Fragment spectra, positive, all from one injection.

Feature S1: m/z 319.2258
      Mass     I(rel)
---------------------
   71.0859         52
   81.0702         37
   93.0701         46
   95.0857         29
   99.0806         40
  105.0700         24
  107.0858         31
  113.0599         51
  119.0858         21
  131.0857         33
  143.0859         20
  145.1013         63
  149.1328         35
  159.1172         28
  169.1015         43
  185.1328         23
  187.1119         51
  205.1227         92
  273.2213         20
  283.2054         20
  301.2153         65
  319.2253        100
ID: Composition C20H31O3+; not identified further. tR 4.7 min.
Annotated peaks: 319.2253 C20H31O3+ (precursor); 301.2153 C20H29O2+ loss of H2O; 283.2054 C20H27O+ loss of 2 H2O; 273.2213 C19H29O+ loss of CH2O2; 205.1227 C13H17O2+ loss of C7H14O; 187.1119 C13H15O+ loss of C7H16O2; 185.1328 C14H17+ loss of C6H14O3; 169.1015 C13H13+ loss of C7H18O3; 159.1172 C12H15+ loss of C8H16O3; 149.1328 C11H17+ loss of C9H14O3; 145.1013 C11H13+ loss of C9H18O3; 143.0859 C11H11+ loss of C9H20O3; 131.0857 C10H11+ loss of C10H20O3; 119.0858 C9H11+; 113.0599 C6H9O2+; 107.0858 C8H11+; 105.0700 C8H9+; 99.0806 C6H11O+; 95.0857 C7H11+; 93.0701 C7H9+; 81.0702 C6H9+; 71.0859 C5H11+

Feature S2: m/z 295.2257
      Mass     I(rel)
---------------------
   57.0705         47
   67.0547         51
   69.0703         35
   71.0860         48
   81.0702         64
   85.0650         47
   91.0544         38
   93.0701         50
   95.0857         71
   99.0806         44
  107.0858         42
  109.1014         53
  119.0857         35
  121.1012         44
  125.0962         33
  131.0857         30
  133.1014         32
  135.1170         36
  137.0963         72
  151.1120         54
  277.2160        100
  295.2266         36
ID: Composition C18H31O3+; not identified further. tR 4.7 min.
Annotated peaks: 295.2266 C18H31O3+ (precursor); 277.2160 C18H29O2+ loss of H2O; 151.1120 C10H15O+ loss of C8H16O2; 137.0963 C9H13O+ loss of C9H18O2; 135.1170 C10H15+ loss of C8H16O3; 131.0857 C10H11+ loss of C8H20O3; 119.0857 C9H11+ loss of C9H20O3; 109.1014 C8H13+ loss of C10H18O3; 107.0858 C8H11+ loss of C10H20O3; 99.0806 C6H11O+ loss of C12H20O2; 95.0857 C7H11+; 93.0701 C7H9+; 91.0544 C7H7+; 85.0650 C5H9O+; 81.0702 C6H9+; 71.0860 C5H11+; 69.0703 C5H9+; 67.0547 C5H7+; 57.0705 C4H9+

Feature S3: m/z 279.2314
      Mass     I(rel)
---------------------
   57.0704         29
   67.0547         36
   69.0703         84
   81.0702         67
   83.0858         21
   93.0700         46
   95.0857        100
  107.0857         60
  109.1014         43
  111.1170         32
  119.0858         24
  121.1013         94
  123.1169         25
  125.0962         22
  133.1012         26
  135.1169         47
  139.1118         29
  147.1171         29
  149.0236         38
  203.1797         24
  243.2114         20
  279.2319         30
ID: Composition C18H31O2+; not identified further. tR 4.6 min.
Annotated peaks: 279.2319 C18H31O2+ (precursor); 243.2114 C18H27+ loss of 2 H2O; 203.1797 C15H23+ loss of C3H8O2; 147.1171 C11H15+ loss of C7H16O2; 139.1118 C9H15O+ loss of C9H16O; 135.1169 C10H15+ loss of C8H16O2; 123.1169 C9H15+ loss of C9H16O2; 119.0858 C9H11+ loss of C9H20O2; 111.1170 C8H15+ loss of C10H16O2; 109.1014 C8H13+ loss of C10H18O2; 107.0857 C8H11+ loss of C10H20O2; 95.0857 C7H11+ loss of C11H20O2; 93.0700 C7H9+ loss of C11H22O2; 83.0858 C6H11+ loss of C12H20O2; 81.0702 C6H9+ loss of C12H22O2; 69.0703 C5H9+; 67.0547 C5H7+; 57.0704 C4H9+

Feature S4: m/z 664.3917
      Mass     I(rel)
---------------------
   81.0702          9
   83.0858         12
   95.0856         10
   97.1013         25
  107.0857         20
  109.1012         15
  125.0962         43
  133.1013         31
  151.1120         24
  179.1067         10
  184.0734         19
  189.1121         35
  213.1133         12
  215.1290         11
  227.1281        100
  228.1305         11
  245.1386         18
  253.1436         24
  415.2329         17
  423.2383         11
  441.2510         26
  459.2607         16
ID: Ion C32H58NO13+, likely [M+NH4]+ of C32H54O13; structure open. tR 4.7 min.
Annotated peaks: 459.2607 C23H39O9+; 441.2510 C23H37O8+; 415.2329 C21H35O8+; 253.1436 C14H21O4+; 245.1386 C12H21O5+; 227.1281 C12H19O4+; 215.1290 C11H19O4+; 213.1133 C11H17O4+; 189.1121 C9H17O4+; 184.0734 C9H12O4+•; 179.1067 C11H15O2+; 151.1120 C10H15O+; 109.1012 C8H13+; 107.0857 C8H11+; 97.1013 C7H13+; 95.0856 C7H11+; 83.0858 C6H11+; 81.0702 C6H9+

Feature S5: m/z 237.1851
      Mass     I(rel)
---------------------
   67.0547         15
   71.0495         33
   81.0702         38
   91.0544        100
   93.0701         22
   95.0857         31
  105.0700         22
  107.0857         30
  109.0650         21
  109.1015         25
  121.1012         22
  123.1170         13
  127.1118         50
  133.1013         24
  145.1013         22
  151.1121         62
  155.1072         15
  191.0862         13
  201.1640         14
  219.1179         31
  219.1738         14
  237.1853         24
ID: Composition C15H25O2+; not identified further. tR 4.5 min.
Annotated peaks: 237.1853 C15H25O2+ (precursor); 219.1738 C15H23O+ loss of H2O; 201.1640 C15H21+ loss of 2 H2O; 155.1072 C9H15O2+ loss of C6H10; 151.1121 C10H15O+ loss of C5H10O; 127.1118 C8H15O+ loss of C7H10O; 123.1170 C9H15+ loss of C6H10O2; 109.1015 C8H13+ loss of C7H12O2; 109.0650 C7H9O+ loss of C8H16O; 107.0857 C8H11+ loss of C7H14O2; 105.0700 C8H9+ loss of C7H16O2; 95.0857 C7H11+ loss of C8H14O2; 93.0701 C7H9+ loss of C8H16O2; 91.0544 C7H7+ loss of C8H18O2; 81.0702 C6H9+ loss of C9H16O2; 71.0495 C4H7O+ loss of C11H18O; 67.0547 C5H7+ loss of C10H18O2

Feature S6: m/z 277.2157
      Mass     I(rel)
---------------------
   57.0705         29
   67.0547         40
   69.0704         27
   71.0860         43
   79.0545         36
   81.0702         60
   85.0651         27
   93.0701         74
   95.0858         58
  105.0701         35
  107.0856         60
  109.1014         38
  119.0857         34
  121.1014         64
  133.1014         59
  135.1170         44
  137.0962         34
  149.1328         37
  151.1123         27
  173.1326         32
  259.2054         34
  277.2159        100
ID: Composition C18H29O2+; not identified further. tR 4.7 min.
Annotated peaks: 277.2159 C18H29O2+ (precursor); 259.2054 C18H27O+ loss of H2O; 173.1326 C13H17+ loss of C5H12O2; 151.1123 C10H15O+ loss of C8H14O; 149.1328 C11H17+ loss of C7H12O2; 137.0962 C9H13O+ loss of C9H16O; 135.1170 C10H15+ loss of C8H14O2; 119.0857 C9H11+ loss of C9H18O2; 109.1014 C8H13+ loss of C10H16O2; 107.0856 C8H11+ loss of C10H18O2; 105.0701 C8H9+ loss of C10H20O2; 95.0858 C7H11+ loss of C11H18O2; 93.0701 C7H9+ loss of C11H20O2; 85.0651 C5H9O+ loss of C13H20O; 81.0702 C6H9+ loss of C12H20O2; 79.0545 C6H7+ loss of C12H22O2; 71.0860 C5H11+; 69.0704 C5H9+; 67.0547 C5H7+; 57.0705 C4H9+

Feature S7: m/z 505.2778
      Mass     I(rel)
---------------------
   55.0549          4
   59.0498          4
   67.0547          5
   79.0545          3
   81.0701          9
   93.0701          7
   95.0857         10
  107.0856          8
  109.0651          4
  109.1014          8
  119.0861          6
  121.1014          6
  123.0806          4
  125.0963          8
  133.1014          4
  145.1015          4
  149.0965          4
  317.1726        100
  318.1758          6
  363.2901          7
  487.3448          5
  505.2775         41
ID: Ion C26H42NaO8+, likely [M+Na]+ of C26H42O8; structure open. tR 4.8 min.
Annotated peaks: 505.2775 C26H42NaO8+ (precursor); 363.2901 C23H39O3+ loss of C3H3NaO5; 317.1726 C17H26NaO4+ loss of C9H16O4; 119.0861 C9H11+; 109.1014 C8H13+; 107.0856 C8H11+; 95.0857 C7H11+; 93.0701 C7H9+; 81.0701 C6H9+; 67.0547 C5H7+

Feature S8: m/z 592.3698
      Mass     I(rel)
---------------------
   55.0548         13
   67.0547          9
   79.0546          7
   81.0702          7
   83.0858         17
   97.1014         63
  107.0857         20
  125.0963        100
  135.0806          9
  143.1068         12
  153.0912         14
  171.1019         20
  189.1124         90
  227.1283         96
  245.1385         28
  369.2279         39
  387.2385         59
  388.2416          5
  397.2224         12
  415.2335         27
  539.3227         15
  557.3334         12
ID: Ion C29H54NO11+, likely [M+NH4]+ of C29H50O11; structure open. tR 4.8 min.
Annotated peaks: 557.3334 C29H49O10+ loss of H2O + NH3; 539.3227 C29H47O9+ loss of 2 H2O + NH3; 415.2335 C21H35O8+ loss of C8H19NO3; 387.2385 C20H35O7+; 369.2279 C20H33O6+; 245.1385 C12H21O5+; 227.1283 C12H19O4+; 189.1124 C9H17O4+; 171.1019 C9H15O3+; 153.0912 C9H13O2+; 143.1068 C8H15O2+; 135.0806 C9H11O+; 107.0857 C8H11+; 97.1014 C7H13+; 83.0858 C6H11+; 81.0702 C6H9+; 79.0546 C6H7+; 67.0547 C5H7+; 55.0548 C4H7+

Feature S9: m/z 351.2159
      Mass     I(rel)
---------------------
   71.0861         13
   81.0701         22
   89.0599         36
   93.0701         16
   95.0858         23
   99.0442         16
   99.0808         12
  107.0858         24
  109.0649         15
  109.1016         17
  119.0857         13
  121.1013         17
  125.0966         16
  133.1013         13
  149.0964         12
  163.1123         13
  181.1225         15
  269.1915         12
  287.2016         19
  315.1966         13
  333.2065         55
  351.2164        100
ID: Ion formula probably C20H31O5+. tR 4.5 min.
Annotated peaks: 351.2164 C20H31O5+ (precursor); 333.2065 C20H29O4+ loss of H2O; 315.1966 C20H27O3+ loss of 2 H2O; 287.2016 C19H27O2+ loss of CH2O2 + H2O; 269.1915 C19H25O+ loss of CH6O4; 181.1225 C11H17O2+ loss of C9H14O3; 163.1123 C11H15O+ loss of C9H16O4; 149.0964 C10H13O+; 119.0857 C9H11+; 109.1016 C8H13+; 109.0649 C7H9O+; 107.0858 C8H11+; 99.0808 C6H11O+; 99.0442 C5H7O2+; 95.0858 C7H11+; 93.0701 C7H9+; 81.0701 C6H9+; 71.0861 C5H11+

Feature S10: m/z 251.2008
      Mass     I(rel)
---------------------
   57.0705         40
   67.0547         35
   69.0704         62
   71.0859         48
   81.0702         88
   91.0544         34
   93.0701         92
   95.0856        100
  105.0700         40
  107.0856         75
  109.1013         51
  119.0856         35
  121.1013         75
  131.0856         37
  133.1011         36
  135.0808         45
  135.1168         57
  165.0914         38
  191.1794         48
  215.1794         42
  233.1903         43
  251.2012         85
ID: Composition C16H27O2+; not identified further. tR 4.8 min.
Annotated peaks: 251.2012 C16H27O2+ (precursor); 233.1903 C16H25O+ loss of H2O; 215.1794 C16H23+ loss of 2 H2O; 191.1794 C14H23+ loss of C2H4O2; 165.0914 C10H13O2+ loss of C6H14; 135.1168 C10H15+ loss of C6H12O2; 135.0808 C9H11O+ loss of C7H16O; 131.0856 C10H11+ loss of C6H16O2; 119.0856 C9H11+ loss of C7H16O2; 109.1013 C8H13+ loss of C8H14O2; 107.0856 C8H11+ loss of C8H16O2; 105.0700 C8H9+ loss of C8H18O2; 95.0856 C7H11+ loss of C9H16O2; 93.0701 C7H9+ loss of C9H18O2; 91.0544 C7H7+ loss of C9H20O2; 81.0702 C6H9+ loss of C10H18O2; 71.0859 C5H11+ loss of C11H16O2; 69.0704 C5H9+ loss of C11H18O2; 67.0547 C5H7+ loss of C11H20O2; 57.0705 C4H9+ loss of C12H18O2

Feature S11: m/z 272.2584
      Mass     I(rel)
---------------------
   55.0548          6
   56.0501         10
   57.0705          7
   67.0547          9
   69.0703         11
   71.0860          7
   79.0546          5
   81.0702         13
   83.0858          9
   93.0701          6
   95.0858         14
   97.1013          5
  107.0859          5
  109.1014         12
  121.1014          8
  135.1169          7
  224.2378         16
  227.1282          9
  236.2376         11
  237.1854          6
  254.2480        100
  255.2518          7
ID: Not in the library, but it fragments like SPB 17:1;O2 offset by -14.0157 = -CH2. Likely C16H33NO2, observed as [M+H]+. Likely change: one CH2 fewer (demethylated form or lower homolog). Treat the relationship as a lead only. tR 4.7 min.
Annotated peaks: 254.2480 C16H32NO+ loss of H2O; 236.2376 C16H30N+ loss of 2 H2O; 224.2378 C15H30N+ loss of CH4O2; 135.1169 C10H15+ loss of C6H19NO2; 109.1014 C8H13+ loss of C8H21NO2; 107.0859 C8H11+ loss of C8H23NO2; 97.1013 C7H13+ loss of C9H21NO2; 95.0858 C7H11+ loss of C9H23NO2; 93.0701 C7H9+ loss of C9H25NO2; 83.0858 C6H11+ loss of C10H23NO2; 81.0702 C6H9+ loss of C10H25NO2; 79.0546 C6H7+ loss of C10H27NO2; 71.0860 C5H11+; 69.0703 C5H9+; 67.0547 C5H7+; 57.0705 C4H9+; 56.0501 C3H6N+; 55.0548 C4H7+

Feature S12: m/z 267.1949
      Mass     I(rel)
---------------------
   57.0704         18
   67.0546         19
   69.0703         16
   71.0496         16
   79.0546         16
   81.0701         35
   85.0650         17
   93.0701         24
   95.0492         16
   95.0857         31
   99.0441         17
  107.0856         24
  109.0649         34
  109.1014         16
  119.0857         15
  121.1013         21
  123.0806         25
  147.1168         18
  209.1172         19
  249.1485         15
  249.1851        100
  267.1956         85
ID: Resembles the [M+H-2H2O]+ spectrum of FA 18:2;O3 (m/z 293.2111); the precursor differs by -C2H2. That gives C16H27O3+. Treat the relationship as a lead only. tR 4.5 min.
Annotated peaks: 267.1956 C16H27O3+ (precursor); 249.1851 C16H25O2+ loss of H2O; 147.1168 C11H15+ loss of C5H12O3; 119.0857 C9H11+ loss of C7H16O3; 109.1014 C8H13+ loss of C8H14O3; 109.0649 C7H9O+ loss of C9H18O2; 107.0856 C8H11+ loss of C8H16O3; 95.0857 C7H11+ loss of C9H16O3; 95.0492 C6H7O+ loss of C10H20O2; 93.0701 C7H9+ loss of C9H18O3; 81.0701 C6H9+ loss of C10H18O3; 79.0546 C6H7+ loss of C10H20O3; 71.0496 C4H7O+ loss of C12H20O2; 69.0703 C5H9+ loss of C11H18O3; 67.0546 C5H7+; 57.0704 C4H9+

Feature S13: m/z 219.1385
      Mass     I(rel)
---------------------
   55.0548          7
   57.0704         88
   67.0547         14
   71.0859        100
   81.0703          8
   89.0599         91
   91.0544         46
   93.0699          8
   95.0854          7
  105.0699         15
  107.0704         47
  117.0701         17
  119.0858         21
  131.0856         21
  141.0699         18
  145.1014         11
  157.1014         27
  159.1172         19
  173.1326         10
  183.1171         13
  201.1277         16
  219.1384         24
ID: Composition C14H19O2+; not identified further. tR 4.7 min.
Annotated peaks: 219.1384 C14H19O2+ (precursor); 201.1277 C14H17O+ loss of H2O; 183.1171 C14H15+ loss of 2 H2O; 173.1326 C13H17+ loss of CH2O2; 159.1172 C12H15+ loss of C2H4O2; 157.1014 C12H13+ loss of C2H6O2; 145.1014 C11H13+ loss of C3H6O2; 141.0699 C11H9+ loss of C3H10O2; 131.0856 C10H11+ loss of C4H8O2; 119.0858 C9H11+ loss of C5H8O2; 117.0701 C9H9+ loss of C5H10O2; 105.0699 C8H9+ loss of C6H10O2; 95.0854 C7H11+ loss of C7H8O2; 93.0699 C7H9+ loss of C7H10O2; 91.0544 C7H7+ loss of C7H12O2; 81.0703 C6H9+ loss of C8H10O2; 71.0859 C5H11+ loss of C9H8O2; 67.0547 C5H7+ loss of C9H12O2; 57.0704 C4H9+ loss of C10H10O2; 55.0548 C4H7+ loss of C10H12O2

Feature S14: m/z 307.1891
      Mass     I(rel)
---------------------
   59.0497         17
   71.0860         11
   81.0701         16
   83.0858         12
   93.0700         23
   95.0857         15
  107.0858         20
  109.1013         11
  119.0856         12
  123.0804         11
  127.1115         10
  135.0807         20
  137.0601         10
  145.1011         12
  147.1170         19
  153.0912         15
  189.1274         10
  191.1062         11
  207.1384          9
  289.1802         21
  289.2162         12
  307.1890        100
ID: Composition C18H27O4+; not identified further. tR 4.6 min.
Annotated peaks: 307.1890 C18H27O4+ (precursor); 289.1802 C18H25O3+ loss of H2O; 207.1384 C13H19O2+ loss of C5H8O2; 191.1062 C12H15O2+ loss of C6H12O2; 189.1274 C13H17O+ loss of C5H10O3; 153.0912 C9H13O2+ loss of C9H14O2; 147.1170 C11H15+ loss of C7H12O4; 145.1011 C11H13+ loss of C7H14O4; 137.0601 C8H9O2+ loss of C10H18O2; 135.0807 C9H11O+ loss of C9H16O3; 127.1115 C8H15O+ loss of C10H12O3; 119.0856 C9H11+ loss of C9H16O4; 109.1013 C8H13+ loss of C10H14O4; 107.0858 C8H11+; 95.0857 C7H11+; 93.0700 C7H9+; 83.0858 C6H11+; 81.0701 C6H9+; 71.0860 C5H11+; 59.0497 C3H7O+

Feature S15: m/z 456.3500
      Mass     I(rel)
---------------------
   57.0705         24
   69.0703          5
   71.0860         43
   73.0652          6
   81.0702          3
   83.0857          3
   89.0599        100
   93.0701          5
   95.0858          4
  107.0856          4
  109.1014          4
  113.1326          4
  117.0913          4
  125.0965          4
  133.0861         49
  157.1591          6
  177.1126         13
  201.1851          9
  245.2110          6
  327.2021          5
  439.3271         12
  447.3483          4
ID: Ion C22H50NO8+, likely [M+NH4]+ of C22H46O8; structure open. tR 4.8 min.
Annotated peaks: 439.3271 C22H47O8+ loss of NH3; 327.2021 C14H31O8+ loss of C8H19N; 245.2110 C14H29O3+; 201.1851 C12H25O2+; 177.1126 C8H17O4+; 157.1591 C10H21O+; 117.0913 C6H13O2+; 107.0856 C8H11+; 95.0858 C7H11+; 93.0701 C7H9+; 89.0599 C4H9O2+; 73.0652 C4H9O+; 71.0860 C5H11+; 69.0703 C5H9+; 57.0705 C4H9+
Chance of each structure for C22H46O8 [M+NH4]+: CCCCCCCCOCCOCCOCCOCCOCCOCCOCCO, p=37%; CCCCC(CC)COCCOCCOCCOCCOCCOCCOCCO, p=6%; not listed, p=57%

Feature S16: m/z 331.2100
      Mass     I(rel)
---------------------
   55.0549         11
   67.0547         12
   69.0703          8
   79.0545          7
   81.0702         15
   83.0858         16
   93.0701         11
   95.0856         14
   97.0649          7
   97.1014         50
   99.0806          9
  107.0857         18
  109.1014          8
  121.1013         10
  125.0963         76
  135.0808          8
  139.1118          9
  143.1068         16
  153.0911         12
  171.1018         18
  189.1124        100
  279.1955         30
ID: Ion C17H31O6+, likely [M+H]+ of C17H30O6; structure open. tR 4.4 min.
Annotated peaks: 189.1124 C9H17O4+ loss of C8H14O2; 171.1018 C9H15O3+ loss of C8H16O3; 153.0911 C9H13O2+ loss of C8H18O4; 143.1068 C8H15O2+ loss of C9H16O4; 139.1118 C9H15O+ loss of C8H16O5; 135.0808 C9H11O+ loss of C8H20O5; 109.1014 C8H13+; 107.0857 C8H11+; 99.0806 C6H11O+; 97.1014 C7H13+; 97.0649 C6H9O+; 95.0856 C7H11+; 93.0701 C7H9+; 83.0858 C6H11+; 81.0702 C6H9+; 79.0545 C6H7+; 69.0703 C5H9+; 67.0547 C5H7+; 55.0549 C4H7+
Chance of each structure for C17H30O6 [M+H]+: O=C(O)CCCCCCCOC(=O)CCCCCCCC(=O)O (in silico), p=10%; not listed, p=90%

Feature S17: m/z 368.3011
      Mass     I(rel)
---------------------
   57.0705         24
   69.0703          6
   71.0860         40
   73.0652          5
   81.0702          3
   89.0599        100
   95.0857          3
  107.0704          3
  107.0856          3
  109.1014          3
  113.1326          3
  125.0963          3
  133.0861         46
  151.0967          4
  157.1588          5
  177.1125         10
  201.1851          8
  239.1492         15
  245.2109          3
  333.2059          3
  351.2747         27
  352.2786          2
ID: Ion C18H42NO6+, likely [M+NH4]+ of C18H38O6; structure open. tR 4.8 min.
Annotated peaks: 351.2747 C18H39O6+ loss of NH3; 239.1492 C10H23O6+ loss of C8H19N; 201.1851 C12H25O2+ loss of C6H17NO4; 177.1125 C8H17O4+ loss of C10H25NO2; 157.1588 C10H21O+; 89.0599 C4H9O2+; 73.0652 C4H9O+; 71.0860 C5H11+; 69.0703 C5H9+; 57.0705 C4H9+
Chance of each structure for C18H38O6 [M+NH4]+: 3,6,9,12,15-Pentaoxatricosan-1-ol, CCCCCCCCOCCOCCOCCOCCOCCO, p=29%; CCC(C)CCCCOCCOCCOCCOCCOCCO, p=11%; not listed, p=60%

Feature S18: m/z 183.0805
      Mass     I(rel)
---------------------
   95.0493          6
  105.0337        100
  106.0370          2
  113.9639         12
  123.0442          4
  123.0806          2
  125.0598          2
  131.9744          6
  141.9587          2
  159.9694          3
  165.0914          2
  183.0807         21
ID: Benzophenone, O=C(c1ccccc1)c1ccccc1; C13H10O, [M+H]+. No standard was run. tR 4.8 min.
Annotated peaks: 183.0807 C13H11O+ (precursor); 105.0337 C7H5O+ benzoyl; 95.0493 C6H7O+ loss of C7H4
Chance of each structure for C13H10O [M+H]+: Benzophenone, O=C(c1ccccc1)c1ccccc1, p=95%; not listed, p=5%

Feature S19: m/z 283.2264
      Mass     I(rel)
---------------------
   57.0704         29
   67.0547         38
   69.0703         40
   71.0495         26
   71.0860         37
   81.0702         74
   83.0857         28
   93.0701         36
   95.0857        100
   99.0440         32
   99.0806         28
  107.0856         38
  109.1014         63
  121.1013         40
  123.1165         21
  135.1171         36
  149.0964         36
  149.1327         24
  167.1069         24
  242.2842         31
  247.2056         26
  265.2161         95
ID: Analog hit: 8-hydroxy-8-(3-octyloxiran-2-yl)octanoic acid | CCCCCCCCC1OC1C(O)CCCCCCC(=O)O | [M+H-H2O]+ | delta -14.0157 | -CH2. That gives C17H31O3+. The formula is firmer than the structure. tR 4.6 min.
Annotated peaks: 265.2161 C17H29O2+ loss of H2O; 247.2056 C17H27O+ loss of 2 H2O; 149.1327 C11H17+ loss of C6H14O3; 149.0964 C10H13O+ loss of C7H18O2; 135.1171 C10H15+ loss of C7H16O3; 123.1165 C9H15+ loss of C8H16O3; 109.1014 C8H13+ loss of C9H18O3; 107.0856 C8H11+ loss of C9H20O3; 95.0857 C7H11+ loss of C10H20O3; 93.0701 C7H9+ loss of C10H22O3; 83.0857 C6H11+; 81.0702 C6H9+; 71.0860 C5H11+; 71.0495 C4H7O+; 69.0703 C5H9+; 67.0547 C5H7+; 57.0704 C4H9+

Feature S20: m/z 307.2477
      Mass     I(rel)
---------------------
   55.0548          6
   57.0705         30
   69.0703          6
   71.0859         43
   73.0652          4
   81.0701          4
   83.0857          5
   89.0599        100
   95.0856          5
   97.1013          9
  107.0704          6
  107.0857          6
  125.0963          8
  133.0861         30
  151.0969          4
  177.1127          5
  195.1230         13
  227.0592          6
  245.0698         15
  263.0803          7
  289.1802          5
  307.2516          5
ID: Composition C16H35O5+; not identified further. tR 4.8 min.
Annotated peaks: 307.2516 C16H35O5+ (precursor); 195.1230 C8H19O5+ loss of C8H16; 177.1127 C8H17O4+ loss of C8H18O; 151.0969 C6H15O4+ loss of C10H20O; 107.0857 C8H11+; 107.0704 C4H11O3+; 97.1013 C7H13+; 95.0856 C7H11+; 89.0599 C4H9O2+; 83.0857 C6H11+; 81.0701 C6H9+; 71.0859 C5H11+; 69.0703 C5H9+; 57.0705 C4H9+; 55.0548 C4H7+

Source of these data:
Sample origin: Homo sapiens
Mass spectrometer: Q Exactive
Sample metadata: material: nasal cavity; clinical group: healthy; extract: ethanol-water (9:1); method: C18 positive ESI, Q Exactive
Title: Amerindians UrbanizationGradient
